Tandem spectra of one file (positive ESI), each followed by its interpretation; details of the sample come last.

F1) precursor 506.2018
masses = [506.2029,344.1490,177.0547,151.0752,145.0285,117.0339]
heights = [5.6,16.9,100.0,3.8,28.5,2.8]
label = ["precursor","C19H22NO5+ (C6H10O5 lost)","C10H9O3+","","C9H5O2+",""]
Identity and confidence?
Likely formula C25H31NO10 ([M+H]+, ion C25H32NO10+). It comes off at 1.5 min.
Possible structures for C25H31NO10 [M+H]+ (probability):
Cimicifugamide, COc1cc(CCNC(=O)C=Cc2ccc(OC3OC(CO)C(O)C(O)C3O)c(OC)c2)ccc1O, p=0.28
COc1cc(C=CC(=O)NCCc2ccc(OC3OC(CO)C(O)C(O)C3O)c(OC)c2)ccc1O (in silico), p=0.13
not listed, p=0.59

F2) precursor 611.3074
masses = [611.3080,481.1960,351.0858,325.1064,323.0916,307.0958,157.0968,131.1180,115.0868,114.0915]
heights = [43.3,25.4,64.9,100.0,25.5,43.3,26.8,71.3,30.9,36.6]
label = ["precursor","C26H29N2O7+ (C6H14N2O lost)","","","","","C7H13N2O2+","C6H15N2O+","C5H11N2O+","C6H12NO+"]
Identity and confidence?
Likely formula C32H42N4O8 ([M+H]+, ion C32H43N4O8+). It comes off at 1.8 min.
Possible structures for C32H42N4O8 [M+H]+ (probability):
COc1cc(C2Oc3c(OC)cc(C=CC(=O)NCCCCNC(C)=O)cc3C2C(=O)NCCCCNC(C)=O)ccc1O (in silico), p=0.22
not listed, p=0.78

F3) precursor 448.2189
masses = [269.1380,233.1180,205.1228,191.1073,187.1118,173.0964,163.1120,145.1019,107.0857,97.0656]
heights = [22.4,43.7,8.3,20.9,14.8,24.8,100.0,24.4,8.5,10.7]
label = ["C14H21O5+ (C6H13NO5 lost)","C14H17O3+","C13H17O2+","C12H15O2+","C13H15O+","C12H13O+","C11H15O+","C11H13+","C8H11+","C6H9O+"]
What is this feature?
Likely formula C20H30O10 ([M+NH4]+, ion C20H34NO10+). It comes off at 1.7 min.
Possible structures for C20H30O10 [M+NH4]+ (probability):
CC(C=CC(=O)O)=CC=CCC(OC1OC(CO)C(O)C(O)C1O)C(C)CC(=O)O, p=0.41
not listed, p=0.59

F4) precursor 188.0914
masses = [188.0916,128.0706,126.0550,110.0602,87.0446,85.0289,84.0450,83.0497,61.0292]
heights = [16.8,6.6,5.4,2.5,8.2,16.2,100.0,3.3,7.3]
label = ["precursor","C6H10NO2+ (C2H4O2 lost)","C6H8NO2+ (C2H6O2 lost)","","C4H7O2+ (C4H7NO2 lost)","C4H5O2+ (C4H9NO2 lost)","C4H6NO+ (C4H8O3 lost)","","C2H5O2+ (C6H9NO2 lost)"]
Best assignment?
The ion is C8H14NO4+. It comes off at 2.1 min.
Possible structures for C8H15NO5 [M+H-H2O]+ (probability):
2-(Acetylamino)-2,6-Dideoxy-Alpha-Galactopyranose, CC(=O)NC1C(O)OC(C)C(O)C1O, p=0.44
N-(3,4,5-trihydroxy-6-methyloxan-2-yl)acetamide, CC(=O)NC1OC(C)C(O)C(O)C1O, p=0.05
not listed, p=0.51

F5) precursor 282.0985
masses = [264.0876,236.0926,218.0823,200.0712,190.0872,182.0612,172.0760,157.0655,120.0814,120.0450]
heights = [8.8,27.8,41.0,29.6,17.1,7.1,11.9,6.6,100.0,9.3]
label = ["C13H14NO5+ (H2O lost)","C12H14NO4+ (CH2O2 lost)","C12H12NO3+ (CH2O2 + H2O lost)","C12H10NO2+ (CH6O4 lost)","C11H12NO2+ (C2H4O4 lost)","C12H8NO+ (CH8O5 lost)","C11H10NO+ (C2H6O5 lost)","C11H9O+ (C2H7NO5 lost)","C8H10N+ (C5H6O6 lost)","C7H6NO+ (C6H10O5 lost)"]
Annotation?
Likely formula C13H15NO6 ([M+H]+, ion C13H16NO6+). It comes off at 1.3 min.
Possible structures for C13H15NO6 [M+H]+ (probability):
O=C(O)CC(O)C(=O)NC(Cc1ccccc1)C(=O)O (in silico), p=0.15
O=C(CC(O)C(=O)O)NC(Cc1ccccc1)C(=O)O (in silico), p=0.07
not listed, p=0.78

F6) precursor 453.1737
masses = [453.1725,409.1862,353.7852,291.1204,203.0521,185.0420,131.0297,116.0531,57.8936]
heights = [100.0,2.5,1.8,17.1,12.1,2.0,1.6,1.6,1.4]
label = ["precursor","C19H30NaO8+ (CO2 lost)","","C14H20NaO5+ (C6H10O5 lost)","C6H12NaO6+","C6H10NaO5+","","",""]
Which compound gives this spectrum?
Likely formula C20H30O10 ([M+Na]+, ion C20H30NaO10+). It comes off at 1.8 min.

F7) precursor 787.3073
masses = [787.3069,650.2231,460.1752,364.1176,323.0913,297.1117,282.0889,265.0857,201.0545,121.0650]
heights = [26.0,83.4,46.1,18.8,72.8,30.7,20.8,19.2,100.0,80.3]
label = ["precursor","C34H36NO12+ (C8H11NO lost)","C27H26NO6+","C21H18NO5+","C19H15O5+","C18H17O4+","C17H14O4+•","C17H13O3+","C12H9O3+","C8H9O+"]
Annotation?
Likely formula C42H46N2O13 ([M+H]+, ion C42H47N2O13+). It comes off at 1.9 min.

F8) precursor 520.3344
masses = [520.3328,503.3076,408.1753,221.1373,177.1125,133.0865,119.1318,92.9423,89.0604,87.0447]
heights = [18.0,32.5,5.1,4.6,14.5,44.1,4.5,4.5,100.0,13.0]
label = ["precursor","C22H47O12+ (NH3 lost)","","","C8H17O4+","C6H13O3+","","","C4H9O2+","C4H7O2+"]
What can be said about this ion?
Level 3: C22H46O12 | [M+NH4]+ | undecaethylene glycol or isomer | OCCOCCOCCOCCOCCOCCOCCOCCOCCOCCOCCO. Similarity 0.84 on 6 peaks. It comes off at 1.4 min.

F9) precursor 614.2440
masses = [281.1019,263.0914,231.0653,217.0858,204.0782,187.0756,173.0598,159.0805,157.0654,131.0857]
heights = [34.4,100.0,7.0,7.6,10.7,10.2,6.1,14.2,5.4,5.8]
label = ["C14H17O6+","C14H15O5+","C13H11O4+","C13H13O3+","C12H12O3+•","C12H11O2+","C11H9O2+","C11H11O+","C11H9O+","C10H11+"]
What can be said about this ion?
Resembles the [M+NH4]+ spectrum of a known compound (COc1cc(C2c3cc(OC)c(OC4OC(CO)C(O)C(O)C4O)c(OC)c3CC(CO)C2CO)cc(OC)c1O, m/z 600.2651); the precursor differs by +O -H2. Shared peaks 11, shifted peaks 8. That gives C28H36O14 ([M+NH4]+). Reads as CH2 oxidized to a carbonyl. Treat the relationship as a lead only. It comes off at 1.5 min.

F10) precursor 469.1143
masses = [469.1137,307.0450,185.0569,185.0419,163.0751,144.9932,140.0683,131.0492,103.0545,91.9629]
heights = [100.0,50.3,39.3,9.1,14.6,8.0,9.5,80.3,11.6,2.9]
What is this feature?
No annotation. It comes off at 1.5 min.

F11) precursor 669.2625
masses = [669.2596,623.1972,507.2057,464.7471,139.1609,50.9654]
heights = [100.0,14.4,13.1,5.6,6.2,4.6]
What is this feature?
No confident match or formula. It comes off at 1.4 min.

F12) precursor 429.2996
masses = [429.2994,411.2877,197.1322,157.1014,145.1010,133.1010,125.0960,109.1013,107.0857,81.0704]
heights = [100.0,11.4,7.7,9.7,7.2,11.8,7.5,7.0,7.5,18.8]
label = ["precursor","","C15H17+","C12H13+","C11H13+","C10H13+","C8H13O+","C8H13+","C8H11+","C6H9+"]
What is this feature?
The ion is C27H41O4+. It comes off at 1.8 min.

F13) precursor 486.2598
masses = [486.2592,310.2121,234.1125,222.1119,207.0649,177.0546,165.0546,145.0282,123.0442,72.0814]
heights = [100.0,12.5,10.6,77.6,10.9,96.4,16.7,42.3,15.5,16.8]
label = ["precursor","C16H28N3O3+ (C10H8O3 lost)","C13H16NO3+","C12H16NO3+","C11H11O4+","C10H9O3+","C9H9O3+","C9H5O2+","C7H7O2+","C4H10N+"]
Identity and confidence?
Likely formula C26H35N3O6 ([M+H]+, ion C26H36N3O6+). It comes off at 1.4 min.
Possible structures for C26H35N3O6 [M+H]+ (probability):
COc1cc(C=CC(=O)NCCCCNCCCNC(=O)CCc2ccc(O)c(O)c2)ccc1O (in silico), p=0.17
COc1cc(C=CC(=O)NCCCNCCCCNC(=O)CCc2ccc(O)c(O)c2)ccc1O (in silico), p=0.06
not listed, p=0.77

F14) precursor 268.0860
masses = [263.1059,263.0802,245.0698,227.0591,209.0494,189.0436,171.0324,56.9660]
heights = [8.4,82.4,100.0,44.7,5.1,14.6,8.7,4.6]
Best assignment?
Unassigned. It comes off at 1.7 min.

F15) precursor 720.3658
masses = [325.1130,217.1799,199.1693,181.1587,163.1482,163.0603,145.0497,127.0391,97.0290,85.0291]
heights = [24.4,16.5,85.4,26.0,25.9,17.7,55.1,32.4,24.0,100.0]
label = ["C12H21O10+","C12H25O3+","C12H23O2+","C12H21O+","C12H19+","C6H11O5+","C6H9O4+","C6H7O3+","C5H5O2+","C4H5O2+"]
What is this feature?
Likely formula C30H54O18 ([M+NH4]+, ion C30H58NO18+). It comes off at 2.0 min.

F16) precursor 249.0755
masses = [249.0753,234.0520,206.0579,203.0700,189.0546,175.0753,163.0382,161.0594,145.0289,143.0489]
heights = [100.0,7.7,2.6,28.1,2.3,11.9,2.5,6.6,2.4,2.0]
label = ["precursor","C12H10O5+•","","C12H11O3+ (CH2O2 lost)","C11H9O3+ (C2H4O2 lost)","C11H11O2+ (C2H2O3 lost)","","C10H9O2+ (C3H4O3 lost)","C9H5O2+ (C4H8O3 lost)","C10H7O+ (C3H6O4 lost)"]
Annotation?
Likely formula C13H12O5 ([M+H]+, ion C13H13O5+). It comes off at 1.8 min.

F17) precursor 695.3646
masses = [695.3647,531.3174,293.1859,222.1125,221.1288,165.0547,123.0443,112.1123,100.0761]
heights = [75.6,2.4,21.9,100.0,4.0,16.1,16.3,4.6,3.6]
label = ["precursor","","C16H25N2O3+","C12H16NO3+","","C9H9O3+","C7H7O2+","C7H14N+",""]
Identity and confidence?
The ion is C37H51N4O9+. Likely class: Phenols. It comes off at 1.4 min.

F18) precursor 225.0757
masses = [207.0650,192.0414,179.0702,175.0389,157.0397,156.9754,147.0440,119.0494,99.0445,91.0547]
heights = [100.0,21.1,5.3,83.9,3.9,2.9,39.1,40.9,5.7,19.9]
label = ["C11H11O4+ (H2O lost)","C10H8O4+•","C10H11O3+ (CH2O2 lost)","C10H7O3+ (CH6O2 lost)","","","C9H7O2+ coumaroyl acylium","C8H7O+ (C3H6O4 lost)","","C7H7+ benzyl/tropylium"]
What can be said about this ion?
Putatively Sinapic acid (C11H12O5, [M+H]+): COc1cc(C=CC(=O)O)cc(OC)c1O No standard was run, so an isomer is possible. It comes off at 1.7 min.

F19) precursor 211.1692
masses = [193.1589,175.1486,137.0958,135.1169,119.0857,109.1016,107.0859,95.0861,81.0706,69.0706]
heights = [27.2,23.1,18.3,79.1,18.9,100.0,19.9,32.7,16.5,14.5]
label = ["C13H21O+ (H2O lost)","C13H19+ (2 H2O lost)","C9H13O+ (C4H10O lost)","C10H15+ (C3H8O2 lost)","","C8H13+ (C5H10O2 lost)","C8H11+ (C5H12O2 lost)","C7H11+ (C6H12O2 lost)","C6H9+ (C7H14O2 lost)","C5H9+ (C8H14O2 lost)"]
Best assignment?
The ion is C13H23O2+. It comes off at 1.6 min.

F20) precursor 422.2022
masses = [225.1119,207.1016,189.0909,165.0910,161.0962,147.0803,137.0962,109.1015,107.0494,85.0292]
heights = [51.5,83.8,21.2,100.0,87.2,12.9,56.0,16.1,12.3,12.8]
label = ["C12H17O4+ (C6H15NO6 lost)","C12H15O3+","C12H13O2+","C10H13O2+","C11H13O+","C10H11O+","C9H13O+","C8H13+","C7H7O+","C4H5O2+"]
Which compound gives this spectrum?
Likely formula C18H28O10 ([M+NH4]+, ion C18H32NO10+). It comes off at 1.4 min.
Possible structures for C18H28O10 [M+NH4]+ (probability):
CC(=CC=CCC(C)C(O)CC(=O)O)C(=O)OC1OC(CO)C(O)C(O)C1O, p=0.06
CC(=CC=CCC(C)C(CC(=O)O)OC1OC(CO)C(O)C(O)C1O)C(=O)O, p=0.04
not listed, p=0.90

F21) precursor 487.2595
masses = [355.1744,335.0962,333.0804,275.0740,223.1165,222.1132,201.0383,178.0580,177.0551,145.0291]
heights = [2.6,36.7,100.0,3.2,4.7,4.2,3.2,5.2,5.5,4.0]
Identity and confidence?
Unassigned. It comes off at 1.3 min.

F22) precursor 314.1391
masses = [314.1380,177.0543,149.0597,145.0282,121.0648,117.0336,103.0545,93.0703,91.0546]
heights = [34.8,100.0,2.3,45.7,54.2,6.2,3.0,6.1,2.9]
label = ["precursor","C10H9O3+ feruloyl acylium","C9H9O2+ (C9H11NO2 lost)","C9H5O2+ (C9H15NO2 lost)","C8H9O+ (C10H11NO3 lost)","C8H5O+ (C10H15NO3 lost)","C8H7+","C7H9+","C7H7+ benzyl/tropylium"]
Identity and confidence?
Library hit: feruloyltyramine; C18H19NO4; [M+H]+; c1cc(O)ccc1CCNC(=O)C=Cc1ccc(O)c(OC)c1. No standard was run, so an isomer is possible. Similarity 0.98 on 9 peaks. It comes off at 2.0 min.

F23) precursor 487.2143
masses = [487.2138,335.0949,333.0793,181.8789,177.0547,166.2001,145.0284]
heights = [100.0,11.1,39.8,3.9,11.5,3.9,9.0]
label = ["precursor","C11H20NaO10+ (C10H16O lost)","C11H18NaO10+ (C10H18O lost)","","C10H9O3+","","C9H5O2+"]
Best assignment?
Likely formula C21H36O11 ([M+Na]+, ion C21H36NaO11+). It comes off at 1.5 min.
Possible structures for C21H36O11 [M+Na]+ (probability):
C=CC(C)(CCC=C(C)CO)OC1OC(COC2OCC(O)C(O)C2O)C(O)C(O)C1O, p=0.12
C=CC(C)(CCC=C(C)CO)OC1OC(COC2OCC(O)(CO)C2O)C(O)C(O)C1O, p=0.06
not listed, p=0.82

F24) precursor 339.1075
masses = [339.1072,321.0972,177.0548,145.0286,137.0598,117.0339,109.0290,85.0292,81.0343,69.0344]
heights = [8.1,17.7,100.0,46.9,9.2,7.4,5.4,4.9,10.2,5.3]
label = ["precursor","C16H17O7+ (H2O lost)","C10H9O3+ (C6H10O5 lost)","C9H5O2+ (C7H14O6 lost)","C8H9O2+","C8H5O+","C6H5O2+","C4H5O2+","C5H5O+","C4H5O+"]
Which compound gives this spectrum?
The ion is C16H19O8+. It comes off at 1.7 min.

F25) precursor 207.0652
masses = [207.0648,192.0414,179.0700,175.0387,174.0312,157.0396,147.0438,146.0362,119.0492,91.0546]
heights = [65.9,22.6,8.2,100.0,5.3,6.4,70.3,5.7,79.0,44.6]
label = ["precursor","C10H8O4+•","C10H11O3+ (CO lost)","C10H7O3+ (CH4O lost)","","","C9H7O2+ coumaroyl acylium","","C8H7O+ (C3H4O3 lost)","C7H7+ benzyl/tropylium"]
Identity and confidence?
Level 2: Sinapic acid | C11H12O5 | [M+H-H2O]+ | COc1cc(C=CC(=O)O)cc(OC)c1O Isomers are not excluded. It comes off at 1.5 min.

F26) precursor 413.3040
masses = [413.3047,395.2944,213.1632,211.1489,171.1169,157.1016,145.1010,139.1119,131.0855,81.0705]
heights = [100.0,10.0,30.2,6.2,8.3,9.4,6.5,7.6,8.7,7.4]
label = ["precursor","C27H39O2+ (H2O lost)","C16H21+","C16H19+","C13H15+","C12H13+","C11H13+","C9H15O+","C10H11+","C6H9+"]
Identity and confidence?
The ion is C27H41O3+. It comes off at 2.1 min.

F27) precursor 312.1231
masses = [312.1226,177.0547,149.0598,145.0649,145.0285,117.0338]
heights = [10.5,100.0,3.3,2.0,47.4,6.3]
label = ["precursor","C10H9O3+ (C8H9NO lost)","","","C9H5O2+ (C9H13NO2 lost)","C8H5O+ (C10H13NO3 lost)"]
What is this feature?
The ion is C18H18NO4+. It comes off at 1.5 min.

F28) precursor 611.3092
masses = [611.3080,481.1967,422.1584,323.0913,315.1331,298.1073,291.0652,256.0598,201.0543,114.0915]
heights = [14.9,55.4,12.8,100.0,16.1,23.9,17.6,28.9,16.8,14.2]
label = ["precursor","C26H29N2O7+ (C6H14N2O lost)","","C19H15O5+","C17H19N2O4+","C17H16NO4+","C18H11O4+","","C12H9O3+","C6H12NO+"]
What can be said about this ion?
Likely formula C32H42N4O8 ([M+H]+, ion C32H43N4O8+). It comes off at 1.4 min.
Possible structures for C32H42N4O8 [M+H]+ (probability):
COc1cc(C2c3cc(O)c(OC)cc3C=C(C(=O)NCCCCNC(C)=O)C2C(=O)NCCCCNC(C)=O)ccc1O (in silico), p=0.22
not listed, p=0.78

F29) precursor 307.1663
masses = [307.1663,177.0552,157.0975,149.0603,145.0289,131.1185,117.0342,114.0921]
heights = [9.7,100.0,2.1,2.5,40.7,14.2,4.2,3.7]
label = ["precursor","C10H9O3+ feruloyl acylium","C7H13N2O2+ (C9H10O2 lost)","C9H9O2+ (C7H14N2O2 lost)","C9H5O2+ (C7H18N2O2 lost)","C6H15N2O+ (C10H8O3 lost)","C8H5O+ (C8H18N2O3 lost)","C6H12NO+ (C10H11NO3 lost)"]
Identity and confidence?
[M+H]+ of N-(4-acetamidobutyl)-3-(4-hydroxy-3-methoxyphenyl)prop-2-enamide (C16H22N2O4); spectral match. COc1cc(C=CC(=O)NCCCCNC(C)=O)ccc1O Isomers are not excluded. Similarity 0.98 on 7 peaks. It comes off at 1.4 min.

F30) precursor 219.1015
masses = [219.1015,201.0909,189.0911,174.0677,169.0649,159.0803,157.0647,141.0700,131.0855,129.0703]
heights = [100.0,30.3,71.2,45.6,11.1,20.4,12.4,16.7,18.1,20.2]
label = ["precursor","C13H13O2+ (H2O lost)","C12H13O2+ (CH2O lost)","C11H10O2+•","C12H9O+ (CH6O2 lost)","C11H11O+ (C2H4O2 lost)","C11H9O+ (C2H6O2 lost)","C11H9+ (C2H6O3 lost)","C10H11+ (C3H4O3 lost)","C10H9+ (C3H6O3 lost)"]
Identity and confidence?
The ion is C13H15O3+. It comes off at 1.4 min.

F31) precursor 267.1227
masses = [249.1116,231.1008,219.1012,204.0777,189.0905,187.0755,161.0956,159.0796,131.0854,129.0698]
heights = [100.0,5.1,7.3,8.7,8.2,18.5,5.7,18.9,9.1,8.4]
label = ["C14H17O4+ (H2O lost)","C14H15O3+ (2 H2O lost)","C13H15O3+ (CH4O2 lost)","","C12H13O2+ (C2H6O3 lost)","C12H11O2+ (C2H8O3 lost)","C11H13O+ (C3H6O4 lost)","","C10H11+ (C4H8O5 lost)","C10H9+ (C4H10O5 lost)"]
What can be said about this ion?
Likely formula C14H18O5 ([M+H]+, ion C14H19O5+). It comes off at 1.6 min.

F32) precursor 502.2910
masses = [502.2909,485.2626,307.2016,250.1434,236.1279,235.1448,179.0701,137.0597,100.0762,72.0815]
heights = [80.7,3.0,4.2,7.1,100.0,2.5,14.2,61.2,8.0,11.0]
label = ["precursor","","C17H27N2O3+ (C10H13NO3 lost)","C14H20NO3+","C13H18NO3+","","C10H11O3+","C8H9O2+","C5H10NO+","C4H10N+"]
Best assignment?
Likely formula C27H39N3O6 ([M+H]+, ion C27H40N3O6+). Likely class: Phenols. It comes off at 1.4 min.
Possible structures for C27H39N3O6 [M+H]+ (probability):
COc1cc(CCC(=O)NCCCCNCCCNC(=O)CCc2ccc(O)c(OC)c2)ccc1O (in silico), p=0.16
COc1ccc(CCC(=O)NCCCCNCCCNC(=O)CCc2ccc(OC)c(O)c2)cc1O (in silico), p=0.03
not listed, p=0.81

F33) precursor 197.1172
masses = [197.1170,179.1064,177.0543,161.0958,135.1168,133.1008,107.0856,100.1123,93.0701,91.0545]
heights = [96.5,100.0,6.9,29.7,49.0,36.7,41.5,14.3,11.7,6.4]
label = ["precursor","C11H15O2+ (H2O lost)","","C11H13O+ (2 H2O lost)","C10H15+ (CH2O3 lost)","C10H13+ (CH2O2 + H2O lost)","C8H11+ (C3H6O3 lost)","","C7H9+ (C4H8O3 lost)","C7H7+ (C4H10O3 lost)"]
Best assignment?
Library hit: Loliolide; C11H16O3; [M+H]+; O1C(=O)C=C2C(C)(C)CC(O)CC12C. A positional isomer or stereoisomer could give the same spectrum. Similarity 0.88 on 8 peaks. It comes off at 1.6 min.

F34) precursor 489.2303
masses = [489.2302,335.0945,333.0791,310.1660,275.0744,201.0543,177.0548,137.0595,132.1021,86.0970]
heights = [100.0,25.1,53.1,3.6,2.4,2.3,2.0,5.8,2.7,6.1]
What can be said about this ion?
Unassigned. It comes off at 1.5 min.

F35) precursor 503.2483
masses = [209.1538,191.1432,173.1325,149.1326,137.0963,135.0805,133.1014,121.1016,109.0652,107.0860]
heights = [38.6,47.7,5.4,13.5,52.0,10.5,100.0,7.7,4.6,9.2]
label = ["C13H21O2+","C13H19O+","C13H17+","C11H17+","C9H13O+","C9H11O+","C10H13+","C9H13+","C7H9O+","C8H11+"]
What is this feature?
Likely formula C24H38O11 ([M+H]+, ion C24H39O11+). It comes off at 1.6 min.
Possible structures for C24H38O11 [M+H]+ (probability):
Eriojaposide A, CC1=CC(=O)CC(C)(C)C1C=CC(C)OC1OC(COC2OCC(O)C(O)C2O)C(O)C(O)C1O, p=0.27
CC1=CC(=O)CC(C)(C)C1C=CC(C)OC1OC(COC2OC(CO)C(O)C2O)C(O)C(O)C1O, p=0.10
3-Oxo-alpha-ionol 9-[apiosyl-(1->6)-glucoside], CC1=CC(=O)CC(C)(C)C1C=CC(C)OC1OC(COC2OCC(O)(CO)C2O)C(O)C(O)C1O, p=0.08
not listed, p=0.55

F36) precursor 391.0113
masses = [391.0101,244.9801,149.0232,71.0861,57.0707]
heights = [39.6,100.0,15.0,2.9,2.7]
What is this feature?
No annotation. It comes off at 1.5 min.

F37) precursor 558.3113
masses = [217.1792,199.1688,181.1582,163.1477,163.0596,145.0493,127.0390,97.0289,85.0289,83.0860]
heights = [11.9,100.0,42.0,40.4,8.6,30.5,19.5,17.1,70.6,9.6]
label = ["C12H25O3+","C12H23O2+","C12H21O+","C12H19+","C6H11O5+","C6H9O4+","C6H7O3+","C5H5O2+","C4H5O2+","C6H11+"]
Which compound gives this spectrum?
Likely formula C24H44O13 ([M+NH4]+, ion C24H48NO13+). It comes off at 2.0 min.

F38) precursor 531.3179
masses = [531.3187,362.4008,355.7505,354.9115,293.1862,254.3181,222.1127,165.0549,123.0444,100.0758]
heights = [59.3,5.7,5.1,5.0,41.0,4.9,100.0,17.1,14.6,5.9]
label = ["precursor","","","","C16H25N2O3+","","C12H16NO3+","C9H9O3+","C7H7O2+","C5H10NO+"]
What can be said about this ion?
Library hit: Kukoamine A; C28H42N4O6; [M+H]+; O=C(CCc1ccc(O)c(O)c1)NCCCNCCCCNCCCNC(=O)CCc1ccc(O)c(O)c1. Ambiguous: Kukoamine B (NCCCN(CCCCNCCCNC(=O)CCc1ccc(O)c(O)c1)C(=O)CCc1ccc(O)c(O)c1) fits too. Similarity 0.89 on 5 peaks. It comes off at 1.4 min.

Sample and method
Species: Solanum tuberosum
Mass spectrometer: Orbitrap
Material: tuber skin (periderm)
Extract: methanol with 1% acetic acid
Repository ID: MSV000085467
